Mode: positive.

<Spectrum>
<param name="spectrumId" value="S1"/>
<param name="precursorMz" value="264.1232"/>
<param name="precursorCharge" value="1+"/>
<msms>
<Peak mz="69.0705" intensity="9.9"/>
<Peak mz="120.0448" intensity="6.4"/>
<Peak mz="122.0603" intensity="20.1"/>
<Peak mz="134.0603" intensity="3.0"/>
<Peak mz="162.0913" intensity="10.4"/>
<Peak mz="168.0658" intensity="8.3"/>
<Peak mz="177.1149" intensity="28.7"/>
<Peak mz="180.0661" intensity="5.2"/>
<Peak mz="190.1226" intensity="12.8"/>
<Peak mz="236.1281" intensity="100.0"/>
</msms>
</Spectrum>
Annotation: Fragments: 236.1281 C13H18NO3+, 190.1226 C12H16NO+, 168.0658 C8H10NO3+, 162.0913 C10H12NO+, 122.0603 C7H8NO+, 69.0705 C5H9+. The ion is C14H18NO4+. (p = 0.99). Retention time: 282 s.
Possible structures for C14H17NO4 [M+H]+ (probability): 10% 2-(2,2-diethyl-3-oxo-1,4-benzoxazin-4-yl)acetic acid, CCC1(CC)Oc2ccccc2N(CC(=O)O)C1=O; 90% not listed

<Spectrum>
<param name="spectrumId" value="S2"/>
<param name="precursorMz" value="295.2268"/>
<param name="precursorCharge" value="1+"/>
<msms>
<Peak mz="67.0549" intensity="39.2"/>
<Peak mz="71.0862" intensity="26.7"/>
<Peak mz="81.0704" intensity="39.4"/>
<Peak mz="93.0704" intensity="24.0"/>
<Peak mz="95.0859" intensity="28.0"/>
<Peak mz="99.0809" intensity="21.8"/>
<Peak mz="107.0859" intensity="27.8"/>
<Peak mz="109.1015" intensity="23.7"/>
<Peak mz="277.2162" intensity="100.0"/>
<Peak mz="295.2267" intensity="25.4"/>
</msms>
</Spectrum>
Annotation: The ion is C18H31O3+. (p = 1.00). Retention time: 299 s.

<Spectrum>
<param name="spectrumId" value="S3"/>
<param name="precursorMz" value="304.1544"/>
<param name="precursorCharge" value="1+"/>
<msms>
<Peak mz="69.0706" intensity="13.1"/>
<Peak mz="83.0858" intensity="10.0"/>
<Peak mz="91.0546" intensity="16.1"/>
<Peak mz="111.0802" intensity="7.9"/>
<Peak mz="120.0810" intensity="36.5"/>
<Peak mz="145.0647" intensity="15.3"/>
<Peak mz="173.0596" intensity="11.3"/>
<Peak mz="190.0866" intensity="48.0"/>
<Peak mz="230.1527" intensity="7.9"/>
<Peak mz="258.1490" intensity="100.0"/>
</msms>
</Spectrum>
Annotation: Ion C17H22NO4+, likely [M+H]+ of C17H21NO4; structure open. (p = 0.87). Retention time: 290 s.
Possible structures for C17H21NO4 [M+H]+ (probability): 18% 2-(3-benzyl-2,5-dioxopyrrolidin-1-yl)hexanoic acid, CCCCC(C(=O)O)N1C(=O)CC(Cc2ccccc2)C1=O; 7% CCCCC(C(=O)O)N1C(=O)C2C3C=CC(C4CC34)C2C1=O; 5% CCC(C)C(C(=O)O)N1C(=O)CC(Cc2ccccc2)C1=O (in silico); 70% not listed

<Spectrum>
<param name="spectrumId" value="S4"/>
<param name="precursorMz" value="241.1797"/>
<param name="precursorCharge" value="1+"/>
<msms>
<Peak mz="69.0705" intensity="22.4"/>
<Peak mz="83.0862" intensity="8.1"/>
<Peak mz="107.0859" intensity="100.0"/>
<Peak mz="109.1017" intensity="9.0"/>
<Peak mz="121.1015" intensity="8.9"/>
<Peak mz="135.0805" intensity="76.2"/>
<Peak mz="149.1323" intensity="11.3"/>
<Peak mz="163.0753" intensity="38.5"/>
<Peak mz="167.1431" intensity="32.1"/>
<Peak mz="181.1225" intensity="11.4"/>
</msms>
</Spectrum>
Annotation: The ion is C14H25O3+. (p = 0.99). Retention time: 296 s.

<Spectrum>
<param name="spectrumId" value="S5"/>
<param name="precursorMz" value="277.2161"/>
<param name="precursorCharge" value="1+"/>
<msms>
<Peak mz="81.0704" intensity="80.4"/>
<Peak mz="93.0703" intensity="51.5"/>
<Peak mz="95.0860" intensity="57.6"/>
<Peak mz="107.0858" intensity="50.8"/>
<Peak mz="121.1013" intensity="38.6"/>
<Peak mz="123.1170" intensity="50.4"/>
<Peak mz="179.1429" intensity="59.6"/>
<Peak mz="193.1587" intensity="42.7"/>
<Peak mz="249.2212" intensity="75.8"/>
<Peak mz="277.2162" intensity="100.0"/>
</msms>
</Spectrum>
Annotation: Fragments: 249.2212 C17H29O+, 81.0704 C6H9+. The ion is C18H29O2+. (p = 1.00). Retention time: 297 s.

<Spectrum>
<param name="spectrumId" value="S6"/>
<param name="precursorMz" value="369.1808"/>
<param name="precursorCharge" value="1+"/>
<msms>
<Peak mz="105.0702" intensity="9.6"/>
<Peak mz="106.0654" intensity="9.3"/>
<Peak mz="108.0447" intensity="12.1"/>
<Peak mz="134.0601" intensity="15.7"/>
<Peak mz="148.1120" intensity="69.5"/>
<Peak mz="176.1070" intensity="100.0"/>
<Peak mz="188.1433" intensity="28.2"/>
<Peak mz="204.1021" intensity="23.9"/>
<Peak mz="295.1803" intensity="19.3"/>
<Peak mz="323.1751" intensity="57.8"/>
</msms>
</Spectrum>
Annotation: Ion C21H25N2O4+, likely [M+H]+ of C21H24N2O4; structure open. (p = 0.80). Retention time: 296 s.

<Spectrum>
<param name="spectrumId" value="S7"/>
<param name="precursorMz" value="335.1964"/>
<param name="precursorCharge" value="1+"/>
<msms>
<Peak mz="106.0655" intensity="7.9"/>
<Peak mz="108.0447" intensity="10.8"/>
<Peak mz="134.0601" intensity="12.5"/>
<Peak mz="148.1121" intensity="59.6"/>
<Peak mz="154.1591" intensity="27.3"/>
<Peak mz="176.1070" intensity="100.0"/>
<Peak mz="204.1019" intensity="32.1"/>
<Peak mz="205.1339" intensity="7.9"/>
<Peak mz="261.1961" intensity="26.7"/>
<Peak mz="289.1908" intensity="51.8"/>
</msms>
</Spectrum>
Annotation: Main product ions: 176.1070 C11H14NO+, 148.1121 C10H14N+. Ion C18H27N2O4+, likely [M+H]+ of C18H26N2O4; structure open. Class: Carboxylic acids and derivatives. (p = 0.86). Retention time: 295 s.

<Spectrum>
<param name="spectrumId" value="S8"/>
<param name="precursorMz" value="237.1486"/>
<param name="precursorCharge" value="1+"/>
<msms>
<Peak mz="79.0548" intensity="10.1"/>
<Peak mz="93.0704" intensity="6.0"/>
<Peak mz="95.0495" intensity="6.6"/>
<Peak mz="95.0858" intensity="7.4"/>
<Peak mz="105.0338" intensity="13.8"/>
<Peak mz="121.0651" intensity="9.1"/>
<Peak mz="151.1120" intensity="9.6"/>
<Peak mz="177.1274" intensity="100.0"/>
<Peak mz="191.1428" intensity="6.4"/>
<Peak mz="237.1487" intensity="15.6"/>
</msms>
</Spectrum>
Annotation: The ion is C14H21O3+. (p = 1.00). Retention time: 277 s.

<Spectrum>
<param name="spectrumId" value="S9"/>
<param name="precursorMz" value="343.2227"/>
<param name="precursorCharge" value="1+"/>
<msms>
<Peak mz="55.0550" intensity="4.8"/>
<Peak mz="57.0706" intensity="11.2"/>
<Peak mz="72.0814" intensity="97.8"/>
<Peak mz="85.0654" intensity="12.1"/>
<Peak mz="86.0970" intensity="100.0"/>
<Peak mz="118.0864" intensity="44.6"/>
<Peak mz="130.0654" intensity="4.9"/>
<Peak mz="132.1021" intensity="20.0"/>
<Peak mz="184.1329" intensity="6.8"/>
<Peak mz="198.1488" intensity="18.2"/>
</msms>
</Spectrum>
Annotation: Ion C17H31N2O5+, likely [M+H]+ of C17H30N2O5; structure open. Class: Carboxylic acids and derivatives. (p = 0.99). Retention time: 277 s.

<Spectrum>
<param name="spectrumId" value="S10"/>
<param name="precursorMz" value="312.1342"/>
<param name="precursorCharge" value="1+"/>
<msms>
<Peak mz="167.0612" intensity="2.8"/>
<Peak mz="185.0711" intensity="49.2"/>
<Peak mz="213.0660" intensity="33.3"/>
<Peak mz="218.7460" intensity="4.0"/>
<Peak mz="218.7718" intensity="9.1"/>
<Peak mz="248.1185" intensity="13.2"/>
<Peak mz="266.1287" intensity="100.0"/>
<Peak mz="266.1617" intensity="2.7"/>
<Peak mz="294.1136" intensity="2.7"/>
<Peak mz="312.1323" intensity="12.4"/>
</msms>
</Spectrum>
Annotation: Ion C17H18N3O3+, likely [M+H]+ of C17H17N3O3; structure open. (p = 0.99). Retention time: 299 s.
Possible structures for C17H17N3O3 [M+H]+ (probability): 31% CC(C)C(NC(=O)c1cc2c(cn1)[nH]c1ccccc12)C(=O)O; 9% CC(C)C(NC(=O)c1nccc2c1[nH]c1ccccc12)C(=O)O (in silico); 60% not listed

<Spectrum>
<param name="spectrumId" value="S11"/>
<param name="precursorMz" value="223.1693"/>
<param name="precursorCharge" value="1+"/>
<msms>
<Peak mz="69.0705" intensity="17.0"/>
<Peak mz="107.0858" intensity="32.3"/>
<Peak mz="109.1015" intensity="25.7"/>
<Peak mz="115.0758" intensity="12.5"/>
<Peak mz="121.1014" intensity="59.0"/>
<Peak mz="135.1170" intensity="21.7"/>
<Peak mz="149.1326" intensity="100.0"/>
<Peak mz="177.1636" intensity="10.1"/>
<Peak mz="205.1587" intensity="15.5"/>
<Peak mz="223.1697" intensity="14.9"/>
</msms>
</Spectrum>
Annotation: Assigned ions: 149.1326 C11H17+, 121.1014 C9H13+, 109.1015 C8H13+, 107.0858 C8H11+. The ion is C14H23O2+. (p = 1.00). Retention time: 296 s.

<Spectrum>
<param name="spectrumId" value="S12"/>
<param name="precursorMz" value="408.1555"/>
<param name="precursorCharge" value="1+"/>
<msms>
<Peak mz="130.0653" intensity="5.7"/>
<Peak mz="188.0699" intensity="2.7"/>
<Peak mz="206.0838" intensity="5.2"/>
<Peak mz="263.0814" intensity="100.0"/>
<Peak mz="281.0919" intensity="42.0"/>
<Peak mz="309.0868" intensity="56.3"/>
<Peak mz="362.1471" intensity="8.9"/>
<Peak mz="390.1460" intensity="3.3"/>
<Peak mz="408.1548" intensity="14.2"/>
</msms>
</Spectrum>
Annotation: Ion C22H22N3O5+, likely [M+H]+ of C22H21N3O5; structure open. (p = 0.96). Retention time: 281 s.
Possible structures for C22H21N3O5 [M+H]+ (probability): 23% CC(C)C(NC(=O)c1cc2c([nH]c3ccccc32)c(-c2ccc(CO)o2)n1)C(=O)O (in silico); 77% not listed

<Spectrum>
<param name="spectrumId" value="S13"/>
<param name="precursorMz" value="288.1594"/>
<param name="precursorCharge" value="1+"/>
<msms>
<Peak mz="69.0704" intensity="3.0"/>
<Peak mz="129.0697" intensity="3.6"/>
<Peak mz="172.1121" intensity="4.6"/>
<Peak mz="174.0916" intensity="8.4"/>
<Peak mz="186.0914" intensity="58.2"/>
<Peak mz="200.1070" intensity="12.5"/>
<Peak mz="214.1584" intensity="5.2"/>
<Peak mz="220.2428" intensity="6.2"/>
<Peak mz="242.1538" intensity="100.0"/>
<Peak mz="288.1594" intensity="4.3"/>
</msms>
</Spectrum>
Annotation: Ion C17H22NO3+, likely [M+H]+ of C17H21NO3; structure open. (p = 0.96). Retention time: 280 s.

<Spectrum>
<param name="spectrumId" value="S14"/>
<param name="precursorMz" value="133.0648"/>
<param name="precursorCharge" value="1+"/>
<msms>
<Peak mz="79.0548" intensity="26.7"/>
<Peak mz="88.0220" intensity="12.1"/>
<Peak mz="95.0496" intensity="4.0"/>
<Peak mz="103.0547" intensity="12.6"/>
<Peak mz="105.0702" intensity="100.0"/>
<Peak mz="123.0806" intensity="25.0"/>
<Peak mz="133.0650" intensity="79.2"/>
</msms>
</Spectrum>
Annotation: The ion is C9H9O+. (p = 1.00). Retention time: 295 s.

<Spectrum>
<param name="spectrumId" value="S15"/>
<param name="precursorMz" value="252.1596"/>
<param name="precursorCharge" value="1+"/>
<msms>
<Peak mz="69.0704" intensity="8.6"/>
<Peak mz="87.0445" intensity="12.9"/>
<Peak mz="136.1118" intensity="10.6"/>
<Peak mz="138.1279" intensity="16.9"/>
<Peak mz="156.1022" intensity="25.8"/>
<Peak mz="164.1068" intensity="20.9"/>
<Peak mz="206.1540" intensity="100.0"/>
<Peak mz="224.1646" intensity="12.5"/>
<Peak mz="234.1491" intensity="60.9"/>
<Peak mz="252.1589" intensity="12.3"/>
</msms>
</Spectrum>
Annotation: Peaks explained: 234.1491 C14H20NO2+, 206.1540 C13H20NO+, 156.1022 C8H14NO2+. Ion C14H22NO3+, likely [M+H]+ of C14H21NO3; structure open. (p = 0.97). Retention time: 284 s.

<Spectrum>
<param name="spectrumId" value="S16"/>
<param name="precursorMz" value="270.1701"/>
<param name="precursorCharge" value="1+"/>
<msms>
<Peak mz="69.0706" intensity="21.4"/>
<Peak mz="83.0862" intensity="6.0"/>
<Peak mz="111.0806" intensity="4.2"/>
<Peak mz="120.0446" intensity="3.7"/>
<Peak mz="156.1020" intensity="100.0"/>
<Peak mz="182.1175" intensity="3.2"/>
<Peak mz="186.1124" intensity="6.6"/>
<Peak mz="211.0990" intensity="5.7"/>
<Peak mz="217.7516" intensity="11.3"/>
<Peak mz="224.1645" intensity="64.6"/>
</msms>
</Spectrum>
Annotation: Main product ions: 224.1645 C13H22NO2+, 186.1124 C9H16NO3+, 156.1020 C8H14NO2+, 69.0706 C5H9+. Ion C14H24NO4+, likely [M+H]+ of C14H23NO4; structure open. (p = 0.96). Retention time: 284 s.

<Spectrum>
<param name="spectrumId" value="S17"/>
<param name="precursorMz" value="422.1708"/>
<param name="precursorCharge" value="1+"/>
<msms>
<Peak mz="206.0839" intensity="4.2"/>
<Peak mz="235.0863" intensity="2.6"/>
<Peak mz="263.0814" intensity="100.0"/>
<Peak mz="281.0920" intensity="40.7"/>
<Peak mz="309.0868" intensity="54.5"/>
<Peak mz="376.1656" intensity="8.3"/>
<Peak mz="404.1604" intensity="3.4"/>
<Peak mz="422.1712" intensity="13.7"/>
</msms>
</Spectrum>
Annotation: Ion C23H24N3O5+, likely [M+H]+ of C23H23N3O5; structure open. (p = 0.89). Retention time: 297 s.
Possible structures for C23H23N3O5 [M+H]+ (probability): 11% CC(C)CC(NC(=O)c1cc2c([nH]c3ccccc32)c(-c2ccc(CO)o2)n1)C(=O)O (in silico); 8% CCC(C)C(NC(=O)c1cc2c([nH]c3ccccc32)c(-c2ccc(CO)o2)n1)C(=O)O (in silico); 81% not listed

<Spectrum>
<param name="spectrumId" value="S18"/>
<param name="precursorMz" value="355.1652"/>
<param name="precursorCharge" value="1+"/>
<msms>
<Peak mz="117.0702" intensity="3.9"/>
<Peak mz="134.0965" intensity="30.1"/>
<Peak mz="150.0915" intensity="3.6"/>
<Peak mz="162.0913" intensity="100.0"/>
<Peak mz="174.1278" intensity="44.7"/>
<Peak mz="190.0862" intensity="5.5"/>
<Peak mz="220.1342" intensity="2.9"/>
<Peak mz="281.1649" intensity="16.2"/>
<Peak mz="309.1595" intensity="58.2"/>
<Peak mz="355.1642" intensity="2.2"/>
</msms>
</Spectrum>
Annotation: Ion C20H23N2O4+, likely [M+H]+ of C20H22N2O4; structure open. Class: Carboxylic acids and derivatives. (p = 0.98). Retention time: 276 s.

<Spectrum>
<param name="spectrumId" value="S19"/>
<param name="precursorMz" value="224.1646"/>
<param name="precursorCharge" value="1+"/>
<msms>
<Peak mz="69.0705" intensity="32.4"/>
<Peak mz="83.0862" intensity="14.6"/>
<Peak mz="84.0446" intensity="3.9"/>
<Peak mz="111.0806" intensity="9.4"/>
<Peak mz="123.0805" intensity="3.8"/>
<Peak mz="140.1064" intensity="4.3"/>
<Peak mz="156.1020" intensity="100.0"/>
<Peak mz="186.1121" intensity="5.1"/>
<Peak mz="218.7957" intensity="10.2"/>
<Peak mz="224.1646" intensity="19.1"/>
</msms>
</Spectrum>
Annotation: The ion is C13H22NO2+. (p = 1.00). Retention time: 283 s.

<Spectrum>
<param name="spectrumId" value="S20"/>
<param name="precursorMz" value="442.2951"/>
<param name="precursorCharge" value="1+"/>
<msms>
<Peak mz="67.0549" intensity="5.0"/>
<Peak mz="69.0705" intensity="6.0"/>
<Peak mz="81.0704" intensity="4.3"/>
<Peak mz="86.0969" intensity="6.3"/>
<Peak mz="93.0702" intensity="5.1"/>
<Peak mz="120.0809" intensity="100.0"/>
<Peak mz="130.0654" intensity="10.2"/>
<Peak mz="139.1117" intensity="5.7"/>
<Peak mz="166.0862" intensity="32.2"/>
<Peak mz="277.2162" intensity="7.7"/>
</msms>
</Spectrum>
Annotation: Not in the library, but it fragments like FA 18:3 amide of phenylalanine offset by +15.9949 = +O. That gives C27H39NO4 ([M+H]+). Likely change: an extra oxygen (hydroxylated or oxidized form). The link is tentative. Retention time: 287 s.

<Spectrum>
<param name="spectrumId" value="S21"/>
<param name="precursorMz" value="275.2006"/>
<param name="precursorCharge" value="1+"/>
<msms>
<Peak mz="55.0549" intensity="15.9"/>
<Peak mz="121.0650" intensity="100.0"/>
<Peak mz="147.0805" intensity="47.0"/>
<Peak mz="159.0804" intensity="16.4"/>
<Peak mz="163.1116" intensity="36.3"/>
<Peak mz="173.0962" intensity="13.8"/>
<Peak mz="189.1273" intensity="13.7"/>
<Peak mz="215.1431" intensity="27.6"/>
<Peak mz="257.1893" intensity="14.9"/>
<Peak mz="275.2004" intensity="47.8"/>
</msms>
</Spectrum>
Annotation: The ion is C18H27O2+. (p = 0.99). Retention time: 278 s.

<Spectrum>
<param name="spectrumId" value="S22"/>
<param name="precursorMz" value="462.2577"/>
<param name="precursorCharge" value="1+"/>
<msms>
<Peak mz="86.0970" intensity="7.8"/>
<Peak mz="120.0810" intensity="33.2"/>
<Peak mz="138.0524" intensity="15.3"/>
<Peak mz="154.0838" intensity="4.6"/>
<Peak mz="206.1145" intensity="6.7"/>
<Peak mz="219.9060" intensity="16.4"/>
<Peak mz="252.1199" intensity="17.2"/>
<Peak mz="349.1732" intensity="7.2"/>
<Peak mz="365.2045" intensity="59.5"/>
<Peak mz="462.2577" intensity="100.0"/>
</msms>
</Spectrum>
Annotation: Ion C22H37N3NaO6+, likely [M+Na]+ of C22H37N3O6; structure open. Class: Carboxylic acids and derivatives. (p = 0.93). Retention time: 279 s.

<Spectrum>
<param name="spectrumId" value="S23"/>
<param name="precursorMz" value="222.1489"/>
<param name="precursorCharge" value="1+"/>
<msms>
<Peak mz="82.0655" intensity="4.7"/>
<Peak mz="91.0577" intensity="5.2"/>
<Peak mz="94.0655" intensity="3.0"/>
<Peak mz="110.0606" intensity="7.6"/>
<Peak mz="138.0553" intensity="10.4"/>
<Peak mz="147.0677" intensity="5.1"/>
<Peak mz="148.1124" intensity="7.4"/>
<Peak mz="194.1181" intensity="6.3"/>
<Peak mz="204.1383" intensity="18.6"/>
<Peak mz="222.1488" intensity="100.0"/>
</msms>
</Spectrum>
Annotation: The ion is C13H20NO2+. (p = 0.97). Retention time: 299 s.

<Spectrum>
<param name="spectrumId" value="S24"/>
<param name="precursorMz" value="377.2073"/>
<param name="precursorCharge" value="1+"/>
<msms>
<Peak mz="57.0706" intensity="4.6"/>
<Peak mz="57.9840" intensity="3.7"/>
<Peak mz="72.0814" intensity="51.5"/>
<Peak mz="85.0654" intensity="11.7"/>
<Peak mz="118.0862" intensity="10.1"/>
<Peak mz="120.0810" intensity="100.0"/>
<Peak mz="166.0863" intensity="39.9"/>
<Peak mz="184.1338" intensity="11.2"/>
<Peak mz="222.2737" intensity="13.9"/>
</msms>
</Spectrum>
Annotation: Ion C20H29N2O5+, likely [M+H]+ of C20H28N2O5; structure open. (p = 0.99). Retention time: 290 s.

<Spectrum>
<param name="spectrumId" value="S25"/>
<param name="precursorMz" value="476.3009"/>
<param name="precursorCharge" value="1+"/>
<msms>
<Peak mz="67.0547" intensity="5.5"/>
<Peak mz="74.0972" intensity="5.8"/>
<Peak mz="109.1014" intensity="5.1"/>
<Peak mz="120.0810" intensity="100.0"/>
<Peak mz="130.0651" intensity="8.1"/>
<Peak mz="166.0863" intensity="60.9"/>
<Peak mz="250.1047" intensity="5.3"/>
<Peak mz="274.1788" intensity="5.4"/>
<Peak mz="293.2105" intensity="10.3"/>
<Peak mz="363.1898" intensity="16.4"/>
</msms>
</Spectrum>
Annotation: Fragment formulas: 166.0863 C9H12NO2+, 120.0810 C8H10N+. Ion C27H42NO6+, likely [M+H]+ of C27H41NO6; structure open. (p = 0.93). Retention time: 288 s.

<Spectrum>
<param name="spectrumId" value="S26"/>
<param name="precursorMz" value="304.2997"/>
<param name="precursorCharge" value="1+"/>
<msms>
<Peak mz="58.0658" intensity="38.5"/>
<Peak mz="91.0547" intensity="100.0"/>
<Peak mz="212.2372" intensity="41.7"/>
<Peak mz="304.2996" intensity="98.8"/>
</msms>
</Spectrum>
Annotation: Benzododecinium, CCCCCCCCCCCC[N+](C)(C)Cc1ccccc1 or a close isomer (C21H38N, [M]+). (p = 0.97). Retention time: 296 s.
Possible structures for C21H38N [M]+ (probability): 97% Benzododecinium, CCCCCCCCCCCC[N+](C)(C)Cc1ccccc1; 3% not listed

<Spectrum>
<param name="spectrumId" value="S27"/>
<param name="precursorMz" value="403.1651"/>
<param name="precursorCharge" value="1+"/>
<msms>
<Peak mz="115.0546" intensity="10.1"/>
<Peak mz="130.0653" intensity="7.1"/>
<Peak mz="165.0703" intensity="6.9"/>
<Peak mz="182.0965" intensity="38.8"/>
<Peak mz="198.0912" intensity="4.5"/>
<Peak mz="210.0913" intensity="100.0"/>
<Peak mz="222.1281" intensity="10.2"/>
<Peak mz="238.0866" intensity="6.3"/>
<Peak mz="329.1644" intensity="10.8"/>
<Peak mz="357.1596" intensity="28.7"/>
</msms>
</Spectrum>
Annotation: Main product ions: 357.1596 C23H21N2O2+, 222.1281 C16H16N+, 210.0913 C14H12NO+, 182.0965 C13H12N+. Ion C24H23N2O4+, likely [M+H]+ of C24H22N2O4; structure open. (p = 0.86). Retention time: 296 s.

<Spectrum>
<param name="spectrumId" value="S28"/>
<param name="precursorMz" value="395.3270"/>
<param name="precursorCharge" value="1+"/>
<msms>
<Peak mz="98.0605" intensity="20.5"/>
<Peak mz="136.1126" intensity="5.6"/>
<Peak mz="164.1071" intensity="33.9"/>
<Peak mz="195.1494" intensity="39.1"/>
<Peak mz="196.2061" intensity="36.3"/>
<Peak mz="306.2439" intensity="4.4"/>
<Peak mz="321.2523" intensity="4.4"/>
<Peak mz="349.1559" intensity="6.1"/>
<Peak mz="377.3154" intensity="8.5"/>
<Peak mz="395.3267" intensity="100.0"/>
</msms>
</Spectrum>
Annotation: The ion is C23H43N2O3+. (p = 0.98). Retention time: 281 s.
Possible structures for C23H42N2O3 [M+H]+ (probability): 12% CN1C(=O)C2(CC(C)(C)N(O)C(C)(C)C2)OC12CCCCCCCCCCC2 (in silico); 88% not listed

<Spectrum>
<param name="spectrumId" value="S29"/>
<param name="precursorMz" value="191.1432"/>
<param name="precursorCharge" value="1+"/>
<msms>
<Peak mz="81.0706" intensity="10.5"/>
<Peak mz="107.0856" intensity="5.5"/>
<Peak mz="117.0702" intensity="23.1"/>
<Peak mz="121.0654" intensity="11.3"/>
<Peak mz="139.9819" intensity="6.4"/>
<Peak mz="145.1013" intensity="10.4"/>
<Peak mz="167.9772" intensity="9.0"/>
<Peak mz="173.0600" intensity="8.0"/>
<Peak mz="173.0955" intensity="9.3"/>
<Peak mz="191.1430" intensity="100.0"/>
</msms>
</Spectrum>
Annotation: The ion is C13H19O+. (p = 0.95). Retention time: 282 s.

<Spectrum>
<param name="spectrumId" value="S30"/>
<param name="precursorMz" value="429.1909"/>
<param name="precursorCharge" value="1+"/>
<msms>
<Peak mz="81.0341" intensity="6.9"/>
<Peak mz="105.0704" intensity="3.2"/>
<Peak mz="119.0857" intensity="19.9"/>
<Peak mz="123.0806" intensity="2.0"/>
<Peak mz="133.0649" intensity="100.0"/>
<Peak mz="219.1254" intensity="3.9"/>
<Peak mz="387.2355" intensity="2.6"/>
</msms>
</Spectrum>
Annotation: Main product ions: 133.0649 C9H9O+, 119.0857 C9H11+. Tentative composition C24H29O7+. (p = 0.88). Retention time: 281 s.

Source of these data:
Organisms in the study include: Botrytis cinerea, Bacillus subtilis
Acquired on: Q Exactive HF
Preparation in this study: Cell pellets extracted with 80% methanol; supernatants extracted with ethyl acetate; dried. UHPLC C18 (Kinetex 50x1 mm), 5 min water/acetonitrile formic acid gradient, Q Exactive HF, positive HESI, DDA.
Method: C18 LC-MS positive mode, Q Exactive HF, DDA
Title: Botrytis-Bacillus - Interaction
Accession: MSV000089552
